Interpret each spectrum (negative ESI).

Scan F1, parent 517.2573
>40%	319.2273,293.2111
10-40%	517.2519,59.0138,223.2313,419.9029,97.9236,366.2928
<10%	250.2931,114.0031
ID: No confident match or formula. Collision energy 27.5.

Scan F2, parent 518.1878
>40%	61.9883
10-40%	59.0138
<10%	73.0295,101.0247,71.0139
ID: Ion formula probably C22H32NO13-. Collision energy 27.5.
Peak assignments: m/z 59.0138 C2H3O2-; m/z 71.0139 C3H3O2-; m/z 73.0295 C3H5O2-; m/z 101.0247 C4H5O3-

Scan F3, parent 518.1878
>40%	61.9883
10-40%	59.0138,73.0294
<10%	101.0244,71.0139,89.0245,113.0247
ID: Ion formula probably C22H32NO13-. Collision energy 27.5.
Peak assignments: m/z 59.0138 C2H3O2-; m/z 71.0139 C3H3O2-; m/z 73.0294 C3H5O2-; m/z 101.0244 C4H5O3-

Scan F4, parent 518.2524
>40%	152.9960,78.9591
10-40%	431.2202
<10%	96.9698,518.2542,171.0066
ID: Lipid LPS 18:3 (C24H42NO9P, [M-H]-); chains and positions are not fixed. Collision energy 27.5.
Peak assignments: m/z 78.9591 O3P-; m/z 96.9698 H2O4P-; m/z 152.9960 C3H6O5P-; m/z 431.2202 C21H36O7P- loss of C3H5NO2; m/z 518.2542 C24H41NO9P- (precursor)

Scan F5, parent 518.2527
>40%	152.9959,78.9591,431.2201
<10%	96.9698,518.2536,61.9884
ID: Lipid LPS 18:3 (C24H42NO9P, [M-H]-); chains and positions are not fixed. Collision energy 27.5.
Peak assignments: m/z 78.9591 O3P-; m/z 96.9698 H2O4P-; m/z 152.9959 C3H6O5P-; m/z 431.2201 C21H36O7P- loss of C3H5NO2; m/z 518.2536 C24H41NO9P- (precursor)

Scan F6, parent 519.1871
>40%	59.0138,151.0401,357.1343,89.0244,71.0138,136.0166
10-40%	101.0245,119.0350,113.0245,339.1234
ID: Likely formula C26H32O11 ([M-H]-, ion C26H31O11-). Collision energy 27.5.
Peak assignments: m/z 59.0138 C2H3O2-; m/z 71.0138 C3H3O2-; m/z 89.0244 C3H5O3-; m/z 101.0245 C4H5O3-; m/z 113.0245 C5H5O3-; m/z 119.0350 C4H7O4-; m/z 136.0166 C7H4O3-•; m/z 151.0401 C8H7O3-; m/z 339.1234 C20H19O5- loss of C6H12O6; m/z 357.1343 C20H21O6- loss of C6H10O5

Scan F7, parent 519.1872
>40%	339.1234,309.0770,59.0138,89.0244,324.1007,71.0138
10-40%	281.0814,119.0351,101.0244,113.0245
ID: Likely formula C26H32O11 ([M-H]-, ion C26H31O11-). Collision energy 27.5.
Peak assignments: m/z 59.0138 C2H3O2-; m/z 71.0138 C3H3O2-; m/z 89.0244 C3H5O3-; m/z 101.0244 C4H5O3-; m/z 113.0245 C5H5O3-; m/z 119.0351 C4H7O4-; m/z 281.0814 C17H13O4-; m/z 309.0770 C18H13O5-; m/z 324.1007 C19H16O5-•; m/z 339.1234 C20H19O5- loss of C6H12O6

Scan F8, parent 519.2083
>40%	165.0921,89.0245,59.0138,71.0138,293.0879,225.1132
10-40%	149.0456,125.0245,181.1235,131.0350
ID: Ion formula C23H35O13-; adduct and structure open. Collision energy 27.5.
Peak assignments: m/z 59.0138 C2H3O2-; m/z 71.0138 C3H3O2-; m/z 89.0245 C3H5O3-; m/z 125.0245 C6H5O3-; m/z 131.0350 C5H7O4-; m/z 149.0456 C5H9O5-; m/z 165.0921 C10H13O2-; m/z 181.1235 C11H17O2-; m/z 225.1132 C12H17O4-; m/z 293.0879 C11H17O9-

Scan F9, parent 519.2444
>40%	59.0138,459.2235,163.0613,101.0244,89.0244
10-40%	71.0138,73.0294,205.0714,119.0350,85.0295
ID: Ion formula C24H39O12-; adduct and structure open. Collision energy 27.5.
Peak assignments: m/z 59.0138 C2H3O2-; m/z 71.0138 C3H3O2-; m/z 73.0294 C3H5O2-; m/z 85.0295 C4H5O2-; m/z 89.0244 C3H5O3-; m/z 101.0244 C4H5O3-; m/z 119.0350 C4H7O4-; m/z 163.0613 C6H11O5-; m/z 205.0714 C8H13O6-; m/z 459.2235 C22H35O10- loss of C2H4O2

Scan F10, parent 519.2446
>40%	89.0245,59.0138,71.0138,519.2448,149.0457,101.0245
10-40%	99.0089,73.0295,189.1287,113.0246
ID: Ion formula C24H39O12-; adduct and structure open. Collision energy 27.5.
Peak assignments: m/z 59.0138 C2H3O2-; m/z 71.0138 C3H3O2-; m/z 73.0295 C3H5O2-; m/z 89.0245 C3H5O3-; m/z 99.0089 C4H3O3-; m/z 101.0245 C4H5O3-; m/z 113.0246 C5H5O3-; m/z 149.0457 C5H9O5-; m/z 189.1287 C13H17O-; m/z 519.2448 C24H39O12- (precursor)

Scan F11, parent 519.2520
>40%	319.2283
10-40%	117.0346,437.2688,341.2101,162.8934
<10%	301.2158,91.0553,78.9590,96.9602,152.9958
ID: No confident match or formula. Collision energy 27.5.

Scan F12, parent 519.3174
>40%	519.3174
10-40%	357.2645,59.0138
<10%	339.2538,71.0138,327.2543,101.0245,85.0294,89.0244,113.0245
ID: Ion formula C26H47O10-; adduct and structure open. Collision energy 27.5.
Peak assignments: m/z 59.0138 C2H3O2-; m/z 71.0138 C3H3O2-; m/z 85.0294 C4H5O2-; m/z 89.0244 C3H5O3-; m/z 101.0245 C4H5O3-; m/z 113.0245 C5H5O3-; m/z 327.2543 C19H35O4- loss of C7H12O6; m/z 339.2538 C20H35O4- loss of C6H12O6; m/z 357.2645 C20H37O5- loss of C6H10O5; m/z 519.3174 C26H47O10- (precursor)

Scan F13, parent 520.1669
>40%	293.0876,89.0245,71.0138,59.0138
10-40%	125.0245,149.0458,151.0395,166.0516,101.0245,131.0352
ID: Ion formula C21H30NO14-; adduct and structure open. Collision energy 27.5.
Peak assignments: m/z 59.0138 C2H3O2-; m/z 71.0138 C3H3O2-; m/z 89.0245 C3H5O3-; m/z 101.0245 C4H5O3-; m/z 125.0245 C6H5O3-; m/z 131.0352 C5H7O4-; m/z 149.0458 C5H9O5-; m/z 151.0395 C8H7O3-; m/z 166.0516 C8H8NO3-; m/z 293.0876 C11H17O9-

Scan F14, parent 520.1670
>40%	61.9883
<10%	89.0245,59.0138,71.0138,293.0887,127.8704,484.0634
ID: The ion is best explained as C21H30NO14-. Collision energy 27.5.
Peak assignments: m/z 59.0138 C2H3O2-; m/z 71.0138 C3H3O2-; m/z 89.0245 C3H5O3-; m/z 293.0887 C11H17O9-

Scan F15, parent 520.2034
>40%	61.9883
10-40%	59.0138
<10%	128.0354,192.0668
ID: No annotation. Collision energy 27.5.

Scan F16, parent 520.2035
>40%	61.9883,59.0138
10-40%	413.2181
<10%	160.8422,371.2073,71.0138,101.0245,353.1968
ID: Formula only (level 4): ion C22H34NO13-; adduct uncertain. Collision energy 27.5.
Peak assignments: m/z 59.0138 C2H3O2-; m/z 71.0138 C3H3O2-; m/z 101.0245 C4H5O3-; m/z 353.1968 C19H29O6- loss of C3H5NO7; m/z 371.2073 C19H31O7- loss of C3H3NO6; m/z 413.2181 C21H33O8- loss of CHNO5

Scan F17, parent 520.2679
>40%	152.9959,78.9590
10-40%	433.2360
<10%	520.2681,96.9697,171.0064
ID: Likely formula C24H44NO9P ([M-H]-, ion C24H43NO9P-). Collision energy 27.5.
Peak assignments: m/z 78.9590 O3P-; m/z 96.9697 H2O4P-; m/z 152.9959 C3H6O5P-; m/z 171.0064 C3H8O6P-; m/z 433.2360 C21H38O7P- loss of C3H5NO2; m/z 520.2681 C24H43NO9P- (precursor)

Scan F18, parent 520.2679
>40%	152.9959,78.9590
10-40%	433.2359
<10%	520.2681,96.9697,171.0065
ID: Likely formula C24H44NO9P ([M-H]-, ion C24H43NO9P-). Collision energy 27.5.
Peak assignments: m/z 78.9590 O3P-; m/z 96.9697 H2O4P-; m/z 152.9959 C3H6O5P-; m/z 433.2359 C21H38O7P- loss of C3H5NO2; m/z 520.2681 C24H43NO9P- (precursor)

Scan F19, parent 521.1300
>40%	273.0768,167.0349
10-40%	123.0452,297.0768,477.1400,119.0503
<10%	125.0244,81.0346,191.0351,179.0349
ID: Likely formula C24H26O13 ([M-H]-, ion C24H25O13-). Class: Flavonoids. Collision energy 27.5.
Structure candidates for C24H26O13 [M-H]-, most likely first: O=C(O)CC(=O)OCC1OC(Oc2cc(O)c(C(=O)CCc3ccc(O)cc3)c(O)c2)C(O)C(O)C1O (in silico) 0.05; O=C(O)CC(=O)OCC1OC(Oc2cc(O)cc(O)c2C(=O)CCc2ccc(O)cc2)C(O)C(O)C1O (in silico) 0.05; other 0.90
Peak assignments: m/z 81.0346 C5H5O-; m/z 119.0503 C8H7O-; m/z 123.0452 C7H7O2-; m/z 125.0244 C6H5O3-; m/z 167.0349 C8H7O4-; m/z 179.0349 C9H7O4-; m/z 191.0351 C10H7O4-; m/z 273.0768 C15H13O5-; m/z 297.0768 C17H13O5-; m/z 477.1400 C23H25O11- loss of CO2

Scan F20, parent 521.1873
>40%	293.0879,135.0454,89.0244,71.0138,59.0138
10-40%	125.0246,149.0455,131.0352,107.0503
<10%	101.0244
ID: Ion formula C22H33O14-; adduct and structure open. Collision energy 27.5.
Peak assignments: m/z 59.0138 C2H3O2-; m/z 71.0138 C3H3O2-; m/z 89.0244 C3H5O3-; m/z 101.0244 C4H5O3-; m/z 107.0503 C7H7O-; m/z 125.0246 C6H5O3-; m/z 131.0352 C5H7O4-; m/z 135.0454 C8H7O2-; m/z 149.0455 C5H9O5-; m/z 293.0879 C11H17O9-

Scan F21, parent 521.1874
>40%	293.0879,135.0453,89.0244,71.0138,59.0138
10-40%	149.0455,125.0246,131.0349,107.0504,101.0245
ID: Ion formula C22H33O14-; adduct and structure open. Collision energy 27.5.
Peak assignments: m/z 59.0138 C2H3O2-; m/z 71.0138 C3H3O2-; m/z 89.0244 C3H5O3-; m/z 101.0245 C4H5O3-; m/z 107.0504 C7H7O-; m/z 125.0246 C6H5O3-; m/z 131.0349 C5H7O4-; m/z 135.0453 C8H7O2-; m/z 149.0455 C5H9O5-; m/z 293.0879 C11H17O9-

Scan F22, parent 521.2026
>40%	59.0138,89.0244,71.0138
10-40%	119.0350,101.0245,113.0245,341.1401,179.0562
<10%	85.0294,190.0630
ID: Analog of 2-(4-Methoxyphenyl)ethyl 6-O-alpha-L-arabinopyranosyl-beta-D-glucopyranoside (COc1ccc(CCOC2OC(COC3OCC(O)C(O)C3O)C(O)C(O)C2O)cc1); mass difference +76.0313, +C6H4. 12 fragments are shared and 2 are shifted. Formula C26H34O11, [M-H]-. The formula is firmer than the structure. Collision energy 27.5.
Peak assignments: m/z 59.0138 C2H3O2-; m/z 71.0138 C3H3O2-; m/z 85.0294 C4H5O2-; m/z 89.0244 C3H5O3-; m/z 101.0245 C4H5O3-; m/z 113.0245 C5H5O3-; m/z 119.0350 C4H7O4-

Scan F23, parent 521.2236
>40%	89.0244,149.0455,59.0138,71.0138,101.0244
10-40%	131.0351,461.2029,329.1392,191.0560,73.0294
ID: Ion formula C23H37O13-; adduct and structure open. Collision energy 27.5.
Peak assignments: m/z 59.0138 C2H3O2-; m/z 71.0138 C3H3O2-; m/z 73.0294 C3H5O2-; m/z 89.0244 C3H5O3-; m/z 101.0244 C4H5O3-; m/z 131.0351 C5H7O4-; m/z 149.0455 C5H9O5-; m/z 191.0560 C7H11O6-; m/z 461.2029 C21H33O11- loss of C2H4O2

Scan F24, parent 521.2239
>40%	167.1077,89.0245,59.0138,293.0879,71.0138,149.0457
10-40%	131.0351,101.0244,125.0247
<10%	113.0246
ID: Ion formula C23H37O13-; adduct and structure open. Collision energy 27.5.
Peak assignments: m/z 59.0138 C2H3O2-; m/z 71.0138 C3H3O2-; m/z 89.0245 C3H5O3-; m/z 101.0244 C4H5O3-; m/z 113.0246 C5H5O3-; m/z 125.0247 C6H5O3-; m/z 131.0351 C5H7O4-; m/z 149.0457 C5H9O5-; m/z 167.1077 C10H15O2-; m/z 293.0879 C11H17O9-

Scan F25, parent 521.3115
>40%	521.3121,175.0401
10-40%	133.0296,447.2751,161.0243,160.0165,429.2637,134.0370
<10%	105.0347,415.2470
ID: Ion formula C29H45O8-; adduct and structure open. Collision energy 27.5.
Peak assignments: m/z 105.0347 C7H5O-; m/z 133.0296 C8H5O2-; m/z 134.0370 C8H6O2-•; m/z 161.0243 C9H5O3-; m/z 175.0401 C10H7O3-; m/z 447.2751 C26H39O6- loss of C3H6O2; m/z 521.3121 C29H45O8- (precursor)

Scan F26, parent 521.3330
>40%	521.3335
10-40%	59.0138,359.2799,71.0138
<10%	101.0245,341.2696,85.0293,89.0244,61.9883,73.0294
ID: Ion formula C26H49O10-; adduct and structure open. Collision energy 27.5.
Peak assignments: m/z 59.0138 C2H3O2-; m/z 71.0138 C3H3O2-; m/z 73.0294 C3H5O2-; m/z 85.0293 C4H5O2-; m/z 89.0244 C3H5O3-; m/z 101.0245 C4H5O3-; m/z 341.2696 C20H37O4- loss of C6H12O6; m/z 359.2799 C20H39O5- loss of C6H10O5; m/z 521.3335 C26H49O10- (precursor)

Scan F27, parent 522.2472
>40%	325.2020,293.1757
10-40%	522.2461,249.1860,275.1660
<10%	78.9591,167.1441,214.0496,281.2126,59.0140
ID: Likely formula C23H42NO10P ([M-H]-, ion C23H41NO10P-). Collision energy 27.5.
Peak assignments: m/z 59.0140 C2H3O2-; m/z 78.9591 O3P-; m/z 167.1441 C11H19O-; m/z 214.0496 C5H13NO6P-; m/z 249.1860 C16H25O2-; m/z 275.1660 C17H23O3-; m/z 281.2126 C17H29O3-; m/z 293.1757 C17H25O4-; m/z 325.2020 C18H29O5- loss of C5H12NO5P; m/z 522.2461 C23H41NO10P- (precursor)

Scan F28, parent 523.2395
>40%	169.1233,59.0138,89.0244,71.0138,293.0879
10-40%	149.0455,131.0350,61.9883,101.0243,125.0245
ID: Ion formula C23H39O13-; adduct and structure open. Collision energy 27.5.
Peak assignments: m/z 59.0138 C2H3O2-; m/z 71.0138 C3H3O2-; m/z 89.0244 C3H5O3-; m/z 101.0243 C4H5O3-; m/z 125.0245 C6H5O3-; m/z 131.0350 C5H7O4-; m/z 149.0455 C5H9O5-; m/z 169.1233 C10H17O2-; m/z 293.0879 C11H17O9-

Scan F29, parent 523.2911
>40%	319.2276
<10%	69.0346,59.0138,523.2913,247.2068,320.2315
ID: Likely formula C28H44O9 ([M-H]-, ion C28H43O9-). Collision energy 27.5.
Peak assignments: m/z 59.0138 C2H3O2-; m/z 69.0346 C4H5O-; m/z 247.2068 C17H27O-; m/z 319.2276 C20H31O3-; m/z 523.2913 C28H43O9- (precursor)

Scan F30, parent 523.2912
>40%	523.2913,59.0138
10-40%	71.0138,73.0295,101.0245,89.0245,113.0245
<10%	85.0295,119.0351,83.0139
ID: Likely formula C28H44O9 ([M-H]-, ion C28H43O9-). Collision energy 27.5.
Structure candidates for C28H44O9 [M-H]-, most likely first: Xylongoic acid C, CC(=O)OCC1OC(OCCC2(C)CCC3C(=CCC4C(C)(C(=O)O)CCCC34C)C2)C(O)C(O)C1O 0.06; CC(=O)OC1C(OCCC2(C)CCC3C(=CCC4C(C)(C(=O)O)CCCC34C)C2)OC(CO)C(O)C1O (in silico) 0.04; other 0.90
Peak assignments: m/z 59.0138 C2H3O2-; m/z 71.0138 C3H3O2-; m/z 73.0295 C3H5O2-; m/z 83.0139 C4H3O2-; m/z 85.0295 C4H5O2-; m/z 89.0245 C3H5O3-; m/z 101.0245 C4H5O3-; m/z 113.0245 C5H5O3-; m/z 119.0351 C4H7O4-; m/z 523.2913 C28H43O9- (precursor)

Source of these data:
Species named by the depositors: Sagittaria trifolia
Acquired on: Q Exactive
Study: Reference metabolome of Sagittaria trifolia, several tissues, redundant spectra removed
